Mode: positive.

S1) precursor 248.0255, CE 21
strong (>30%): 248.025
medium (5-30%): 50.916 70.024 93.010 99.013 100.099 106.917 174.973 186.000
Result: No annotation. Observed at 22.8 min.

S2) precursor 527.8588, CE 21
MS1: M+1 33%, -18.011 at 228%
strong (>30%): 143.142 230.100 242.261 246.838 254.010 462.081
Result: No annotation. Observed at 23.3 min.

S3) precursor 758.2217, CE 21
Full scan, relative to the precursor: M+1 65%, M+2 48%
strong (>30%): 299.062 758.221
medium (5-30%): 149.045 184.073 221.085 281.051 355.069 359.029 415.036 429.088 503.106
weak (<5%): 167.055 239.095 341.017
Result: Unassigned. Observed at 23.8 min.

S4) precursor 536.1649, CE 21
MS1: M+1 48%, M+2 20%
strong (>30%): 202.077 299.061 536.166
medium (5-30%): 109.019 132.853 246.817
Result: Unknown. Observed at 24.1 min.

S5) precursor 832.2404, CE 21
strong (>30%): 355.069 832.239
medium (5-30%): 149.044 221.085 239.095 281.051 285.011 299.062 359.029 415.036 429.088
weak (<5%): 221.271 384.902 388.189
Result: No confident match or formula. Observed at 25.0 min.

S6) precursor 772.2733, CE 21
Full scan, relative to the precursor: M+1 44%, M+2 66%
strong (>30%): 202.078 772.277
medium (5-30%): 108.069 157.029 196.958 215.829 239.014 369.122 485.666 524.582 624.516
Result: Not annotated. Observed at 25.2 min.

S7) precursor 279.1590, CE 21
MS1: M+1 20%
strong (>30%): 149.023 [C8H5O3+] 202.078
medium (5-30%): 57.070 [C4H9+] 57.954 80.948 86.013 153.021 167.034 [C8H7O4+] 251.070 279.159 [C16H23O4+ (precursor)]
Result: Likely formula C16H22O4 ([M+H]+, ion C16H23O4+). Class: Benzene and substituted derivatives. Observed at 25.4 min.
Possible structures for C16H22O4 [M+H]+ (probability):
  Octyl hydrogen phthalate, CCCCCCCCOC(=O)c1ccccc1C(=O)O 21%
  Diisobutyl phthalate, CC(C)COC(=O)c1ccccc1C(=O)OCC(C)C 5%
  O=C1CCC2(CC1)OOC1(O2)C2CC3CC(C2)CC1C3 4%
  other 70%

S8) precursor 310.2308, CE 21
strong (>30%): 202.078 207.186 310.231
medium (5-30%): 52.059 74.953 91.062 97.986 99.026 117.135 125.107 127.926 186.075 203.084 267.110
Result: Unknown. Observed at 26.2 min.

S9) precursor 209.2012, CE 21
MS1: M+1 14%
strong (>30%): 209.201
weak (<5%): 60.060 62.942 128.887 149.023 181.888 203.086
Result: Unassigned. Observed at 26.4 min.

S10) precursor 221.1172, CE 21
strong (>30%): 221.117 [C13H17O3+ (precursor)]
medium (5-30%): 90.977 165.054 [C9H9O3+ (loss of C4H8)]
weak (<5%): 54.949 132.919 161.096 [C11H13O+ (loss of C2H4O2)] 165.091 [C10H13O2+ (loss of C3H4O)] 175.112 [C12H15O+ (loss of CH2O2)] 179.107 [C11H15O2+ (loss of C2H2O)] 193.122 [C12H17O2+ (loss of CO)] 203.106 [C13H15O2+ (loss of H2O)] 214.043
Result: The ion is C13H17O3+. Observed at 26.6 min.

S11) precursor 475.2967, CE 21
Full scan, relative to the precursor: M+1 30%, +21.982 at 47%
strong (>30%): 363.172 [C20H28O4P+] 419.234 [C24H36O4P+ (loss of C4H8)] 475.297 [C28H44O4P+ (precursor)]
medium (5-30%): 143.965 202.979 307.109 [C16H20O4P+] 345.759 364.214
Result: Likely formula C28H43O4P ([M+H]+, ion C28H44O4P+). Class: Organic phosphoric acids and derivatives. Observed at 26.7 min.
Possible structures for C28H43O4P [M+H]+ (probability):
  bis(2,4-ditert-butylphenyl) hydrogen phosphate, CC(C)(C)c1ccc(OP(=O)(O)Oc2ccc(C(C)(C)C)cc2C(C)(C)C)c(C(C)(C)C)c1 55%
  other 45%

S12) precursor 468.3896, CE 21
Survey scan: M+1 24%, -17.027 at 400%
strong (>30%): 89.060 133.086 283.175 [C12H27O7+] 408.787 468.390 [C24H54NO7+ (precursor)]
medium (5-30%): 59.909 141.864 175.975 426.799 442.460 451.362 [C24H51O7+ (loss of NH3)]
Result: Likely formula C24H50O7 ([M+NH4]+, ion C24H54NO7+). Class: Organooxygen compounds. Observed at 26.7 min.
Possible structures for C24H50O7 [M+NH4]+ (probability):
  Hexaethylene glycol monododecyl ether, CCCCCCCCCCCCOCCOCCOCCOCCOCCOCCO 43%
  CCCCCCCCCCC(C)OCCOCCOCCOCCOCCOCCO (in silico) 4%
  CCCCCCCC(CCCC)OCCOCCOCCOCCOCCOCCO 3%
  other 50%

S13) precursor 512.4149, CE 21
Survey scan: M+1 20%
strong (>30%): 89.060 [C4H9O2+] 133.086 [C6H13O3+] 327.201 [C14H31O8+] 512.416 [C26H58NO8+ (precursor)]
medium (5-30%): 87.044 [C4H7O2+] 111.900 177.112 [C8H17O4+] 181.012 390.724 413.400 474.279 495.391 [C26H55O8+ (loss of NH3)]
Result: Likely formula C26H54O8 ([M+NH4]+, ion C26H58NO8+). Class: Organooxygen compounds. Observed at 26.7 min.
Possible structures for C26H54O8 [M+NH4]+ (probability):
  Dodecylheptaglycol, CCCCCCCCCCCCOCCOCCOCCOCCOCCOCCOCCO 30%
  CCCCCCCCCCC(C)OCCOCCOCCOCCOCCOCCOCCO (in silico) 5%
  other 65%

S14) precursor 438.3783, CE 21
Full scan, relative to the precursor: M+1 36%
strong (>30%): 89.060 133.086 203.085 239.149 [C10H23O6+] 421.352 [C23H49O6+ (loss of NH3)] 438.380 [C23H52NO6+ (precursor)]
medium (5-30%): 105.070 [C8H9+] 122.978 269.059
Result: Likely formula C23H48O6 ([M+NH4]+, ion C23H52NO6+). Class: Organooxygen compounds. Observed at 26.8 min.
Possible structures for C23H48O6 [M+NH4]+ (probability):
  2-[2-[2-[2-(2-tridecoxyethoxy)ethoxy]ethoxy]ethoxy]ethanol, CCCCCCCCCCCCCOCCOCCOCCOCCOCCO 21%
  other 79%

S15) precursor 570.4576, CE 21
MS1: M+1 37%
strong (>30%): 133.086 [C6H13O3+] 570.457 [C29H64NO9+ (precursor)]
medium (5-30%): 89.060 [C4H9O2+] 177.112 [C8H17O4+] 371.228 [C16H35O9+] 553.431 [C29H61O9+ (loss of NH3)]
weak (<5%): 64.886 69.877 79.916 84.022 184.060 [C8H10NO4+] 300.694 327.199
Result: Likely formula C29H60O9 ([M+NH4]+, ion C29H64NO9+). Observed at 26.8 min.
Possible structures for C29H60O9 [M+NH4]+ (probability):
  CCCCCCCCCCCC(C)OCCOCCOCCOCCOCCOCCOCCOCCO 23%
  CCCCCCCCCCCCCOCCOCCOCCOCCOCCOCCOCCOCCO 6%
  CCCCCCC(CCCCCC)OCCOCCOCCOCCOCCOCCOCCOCCO (in silico) 3%
  other 68%

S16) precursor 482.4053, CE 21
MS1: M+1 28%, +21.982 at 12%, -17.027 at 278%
strong (>30%): 89.060 133.086 283.175 [C12H27O7+] 482.405 [C25H56NO7+ (precursor)]
medium (5-30%): 80.948 87.044 [C4H7O2+] 101.904 177.112 465.379 [C25H53O7+ (loss of NH3)]
weak (<5%): 64.054 141.089 236.823 269.894 415.756
Result: Likely formula C25H52O7 ([M+NH4]+, ion C25H56NO7+). Class: Organooxygen compounds. Observed at 26.9 min.
Possible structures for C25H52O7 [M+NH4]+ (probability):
  CCCCCCCCCCCCCOCCOCCOCCOCCOCCOCCO 22%
  CCCCCCCCCCCC(C)OCCOCCOCCOCCOCCOCCO (in silico) 10%
  other 68%

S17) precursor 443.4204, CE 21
strong (>30%): 60.081 [C3H10N+] 338.341 [C22H44NO+]
medium (5-30%): 85.961 102.027 133.176 151.944 158.964 201.071 384.347 [C23H46NO3+ (loss of C3H9N)] 443.422 [C26H55N2O3+ (precursor)]
Result: The ion is C26H55N2O3+. Observed at 27.0 min.

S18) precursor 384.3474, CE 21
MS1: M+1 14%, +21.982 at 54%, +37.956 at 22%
strong (>30%): 203.085 338.342 [C22H44NO+ (loss of CH2O2)]
medium (5-30%): 59.020 104.919 109.101 [C8H13+] 232.165 321.316 384.350 [C23H46NO3+ (precursor)]
Result: The ion is C23H46NO3+. Observed at 27.0 min.

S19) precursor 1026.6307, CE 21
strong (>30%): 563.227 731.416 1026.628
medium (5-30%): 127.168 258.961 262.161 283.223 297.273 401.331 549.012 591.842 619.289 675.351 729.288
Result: Unknown. Observed at 27.1 min.

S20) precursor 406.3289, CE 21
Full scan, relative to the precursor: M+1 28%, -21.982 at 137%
strong (>30%): 360.324 [C22H43NNaO+ (loss of CH2O2)] 406.329 [C23H45NNaO3+ (precursor)]
medium (5-30%): 203.086
weak (<5%): 67.991 373.368
Result: The ion is C23H45NNaO3+. Another ion of the same compound would help confirm this. Observed at 27.1 min.

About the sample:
Organism or sample type: Homo sapiens; human cytomegalovirus
Mass spectrometer: Thermo Orbitrap Exploris 240
Run details: time: 72 hours post infection; dose: 100 ug/mL; material: cultured primary fibroblast cells; method: positive mode, reversed phase C18; strain: primary human foreskin fibroblasts (HFF); treatment: HCMV infection with phosphonoacetic acid
Dataset: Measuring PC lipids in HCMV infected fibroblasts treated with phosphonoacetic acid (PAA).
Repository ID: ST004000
